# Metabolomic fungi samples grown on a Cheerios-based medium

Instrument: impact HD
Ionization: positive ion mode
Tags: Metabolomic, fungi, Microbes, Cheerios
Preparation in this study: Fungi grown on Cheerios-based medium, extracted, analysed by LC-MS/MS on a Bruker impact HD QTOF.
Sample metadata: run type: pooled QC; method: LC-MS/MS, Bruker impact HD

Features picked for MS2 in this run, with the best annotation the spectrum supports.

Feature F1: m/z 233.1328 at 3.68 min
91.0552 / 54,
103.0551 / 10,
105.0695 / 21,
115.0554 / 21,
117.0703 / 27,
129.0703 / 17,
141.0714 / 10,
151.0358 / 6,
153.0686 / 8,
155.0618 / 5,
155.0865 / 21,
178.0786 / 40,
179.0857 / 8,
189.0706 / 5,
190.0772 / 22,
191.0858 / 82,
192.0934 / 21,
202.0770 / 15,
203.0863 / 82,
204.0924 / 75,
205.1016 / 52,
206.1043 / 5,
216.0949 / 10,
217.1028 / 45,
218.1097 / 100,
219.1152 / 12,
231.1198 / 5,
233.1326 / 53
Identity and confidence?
The ion is C18H17+. Likely class: Dibenzocycloheptenes. (p = 1.00).
Assigned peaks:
91.0552: C7H7+
103.0551: C8H7+
105.0695: C8H9+
117.0703: C9H9+
129.0703: C10H9+
153.0686: C12H9+ (loss of C6H8)
179.0857: C14H11+ (loss of C4H6)
189.0706: C15H9+ (loss of C3H8)
191.0858: C15H11+ (loss of C3H6)
203.0863: C16H11+ (loss of C2H6)
205.1016: C16H13+ (loss of C2H4)
233.1326: C18H17+ precursor

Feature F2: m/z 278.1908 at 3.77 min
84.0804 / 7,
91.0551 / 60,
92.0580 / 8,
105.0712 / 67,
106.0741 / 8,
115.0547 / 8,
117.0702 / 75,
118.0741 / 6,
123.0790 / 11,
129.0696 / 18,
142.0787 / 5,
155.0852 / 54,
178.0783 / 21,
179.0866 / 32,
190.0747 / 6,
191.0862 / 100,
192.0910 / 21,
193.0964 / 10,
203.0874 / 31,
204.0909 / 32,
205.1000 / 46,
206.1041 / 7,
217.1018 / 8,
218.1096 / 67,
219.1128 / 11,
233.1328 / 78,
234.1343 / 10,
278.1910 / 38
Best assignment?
The ion is C20H24N+. Likely class: Dibenzocycloheptenes. (p = 1.00).
Assigned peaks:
84.0804: C5H10N+
91.0551: C7H7+
115.0547: C9H7+
117.0702: C9H9+
129.0696: C10H9+
155.0852: C12H11+
191.0862: C15H11+ (loss of C5H13N)
205.1000: C16H13+ (loss of C4H11N)
233.1328: C18H17+ (loss of C2H7N)
278.1910: C20H24N+ precursor

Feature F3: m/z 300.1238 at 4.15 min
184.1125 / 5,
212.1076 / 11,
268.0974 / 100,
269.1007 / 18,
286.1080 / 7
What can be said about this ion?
Likely formula C17H17NO4 ([M+H]+, ion C17H18NO4+). (p = 1.00).
Assigned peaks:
184.1125: C13H14N+
212.1076: C14H14NO+ (loss of C3H4O3)
268.0974: C16H14NO3+ (loss of CH4O)
286.1080: C16H16NO4+ (loss of CH2)
Candidates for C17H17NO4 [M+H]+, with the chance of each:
COC(=O)c1cc2cc3c4c(c2oc1=O)CCCN4CCC3 (in silico) 20%
other 80%

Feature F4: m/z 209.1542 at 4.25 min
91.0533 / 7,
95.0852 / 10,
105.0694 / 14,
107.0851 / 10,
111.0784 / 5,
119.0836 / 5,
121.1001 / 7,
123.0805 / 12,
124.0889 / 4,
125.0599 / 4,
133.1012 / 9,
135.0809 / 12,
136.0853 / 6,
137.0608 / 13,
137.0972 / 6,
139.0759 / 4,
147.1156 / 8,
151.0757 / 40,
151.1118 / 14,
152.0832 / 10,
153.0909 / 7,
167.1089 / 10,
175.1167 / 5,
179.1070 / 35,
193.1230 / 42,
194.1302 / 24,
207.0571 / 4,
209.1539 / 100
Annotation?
Likely formula C13H20O2 ([M+H]+, ion C13H21O2+). (p = 0.95).
Assigned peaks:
91.0533: C7H7+
95.0852: C7H11+
105.0694: C8H9+
107.0851: C8H11+
121.1001: C9H13+ (loss of C4H8O2)
125.0599: C7H9O2+ (loss of C6H12)
133.1012: C10H13+ (loss of C3H8O2)
135.0809: C9H11O+ (loss of C4H10O)
139.0759: C8H11O2+ (loss of C5H10)
147.1156: C11H15+ (loss of C2H6O2)
151.0757: C9H11O2+ (loss of C4H10)
151.1118: C10H15O+ (loss of C3H6O)
153.0909: C9H13O2+ (loss of C4H8)
179.1070: C11H15O2+ (loss of C2H6)
193.1230: C12H17O2+ (loss of CH4)
209.1539: C13H21O2+ precursor

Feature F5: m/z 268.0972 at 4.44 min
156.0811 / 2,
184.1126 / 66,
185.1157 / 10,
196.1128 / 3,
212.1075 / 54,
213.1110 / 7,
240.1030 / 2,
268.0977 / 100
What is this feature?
The ion is C16H14NO3+. Likely class: Coumarins and derivatives. May be an in-source fragment. (p = 0.99).
Assigned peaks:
184.1126: C13H14N+ (loss of C3O3)
196.1128: C14H14N+ (loss of C2O3)
212.1075: C14H14NO+ (loss of C2O2)
268.0977: C16H14NO3+ precursor

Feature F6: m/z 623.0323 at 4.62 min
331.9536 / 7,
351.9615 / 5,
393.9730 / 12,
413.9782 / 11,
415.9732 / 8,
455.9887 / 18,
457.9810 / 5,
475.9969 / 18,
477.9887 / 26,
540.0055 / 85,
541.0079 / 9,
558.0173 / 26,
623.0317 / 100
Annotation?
Unassigned.

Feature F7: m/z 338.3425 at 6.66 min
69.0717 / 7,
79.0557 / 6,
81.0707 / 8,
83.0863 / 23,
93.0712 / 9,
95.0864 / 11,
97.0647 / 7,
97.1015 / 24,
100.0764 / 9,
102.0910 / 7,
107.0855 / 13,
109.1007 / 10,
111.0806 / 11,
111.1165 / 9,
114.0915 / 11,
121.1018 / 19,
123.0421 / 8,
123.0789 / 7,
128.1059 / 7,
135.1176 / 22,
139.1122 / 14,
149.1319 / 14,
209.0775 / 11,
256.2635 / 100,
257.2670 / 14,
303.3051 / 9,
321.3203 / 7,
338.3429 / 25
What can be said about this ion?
Likely formula C22H43NO ([M+H]+, ion C22H44NO+). (p = 0.78).
Assigned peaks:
81.0707: C6H9+
83.0863: C6H11+
95.0864: C7H11+
97.0647: C6H9O+
97.1015: C7H13+
100.0764: C5H10NO+
102.0910: C5H12NO+
107.0855: C8H11+
109.1007: C8H13+
111.0806: C7H11O+
111.1165: C8H15+
114.0915: C6H12NO+
121.1018: C9H13+
128.1059: C7H14NO+
135.1176: C10H15+
139.1122: C9H15O+
149.1319: C11H17+
256.2635: C16H34NO+ (loss of C6H10)
303.3051: C22H39+ (loss of H2O + NH3)
338.3429: C22H44NO+ precursor
Candidates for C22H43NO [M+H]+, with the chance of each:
N-cyclohexylhexadecanamide, CCCCCCCCCCCCCCCC(=O)NC1CCCCC1 41%
other 59%

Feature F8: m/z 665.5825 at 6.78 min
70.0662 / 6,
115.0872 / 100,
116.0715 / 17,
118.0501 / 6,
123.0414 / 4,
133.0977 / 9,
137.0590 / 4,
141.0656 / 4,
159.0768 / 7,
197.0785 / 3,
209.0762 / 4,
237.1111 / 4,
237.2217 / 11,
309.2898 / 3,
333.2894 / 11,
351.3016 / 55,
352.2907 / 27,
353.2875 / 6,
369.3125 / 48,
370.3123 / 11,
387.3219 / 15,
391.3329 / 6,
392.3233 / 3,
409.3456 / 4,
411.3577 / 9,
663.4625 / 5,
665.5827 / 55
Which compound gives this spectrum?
Likely formula C40H76N2O5 ([M+H]+, ion C40H77N2O5+). (p = 0.92).
Assigned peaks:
70.0662: C4H8N+
115.0872: C5H11N2O+
116.0715: C5H10NO2+
118.0501: C4H8NO3+
133.0977: C5H13N2O2+
141.0656: C6H9N2O2+
159.0768: C6H11N2O3+
237.2217: C16H29O+
333.2894: C21H37N2O+
369.3125: C21H41N2O3+
387.3219: C21H43N2O4+
391.3329: C24H43N2O2+
411.3577: C24H47N2O3+
665.5827: C40H77N2O5+ precursor
Candidates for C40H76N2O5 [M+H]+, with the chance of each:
CCCCCCCCCCCCCC(CC(=O)NC(CCCN)C(=O)O)OC(=O)CCCCCCCCCC1CC1CCCCCC 47%
CCCCCCCCCC=CCCCCCCCC(=O)OC(CCCCCCCC)CCCCCCC(=O)NC(CCCN)C(=O)O 12%
CCCCCCC=CCCCCCCCC(=O)OC(CCCCCCCCCC)CCCCCCCC(=O)NC(CCCN)C(=O)O 3%
other 38%

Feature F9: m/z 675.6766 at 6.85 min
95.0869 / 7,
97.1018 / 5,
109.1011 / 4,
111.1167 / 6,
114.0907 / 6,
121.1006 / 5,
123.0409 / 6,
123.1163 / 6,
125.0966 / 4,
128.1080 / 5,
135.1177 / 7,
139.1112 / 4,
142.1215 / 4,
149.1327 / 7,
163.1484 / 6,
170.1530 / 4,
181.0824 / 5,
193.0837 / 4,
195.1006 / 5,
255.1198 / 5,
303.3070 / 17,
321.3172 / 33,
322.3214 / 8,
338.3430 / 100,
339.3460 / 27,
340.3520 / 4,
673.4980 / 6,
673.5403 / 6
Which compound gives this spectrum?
The ion is C44H87N2O2+. (p = 0.99).
Assigned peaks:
97.1018: C7H13+
109.1011: C8H13+
111.1167: C8H15+
114.0907: C6H12NO+
121.1006: C9H13+
123.1163: C9H15+
125.0966: C8H13O+
128.1080: C7H14NO+
135.1177: C10H15+
139.1112: C9H15O+
142.1215: C8H16NO+
149.1327: C11H17+
163.1484: C12H19+
170.1530: C10H20NO+
338.3430: C22H44NO+
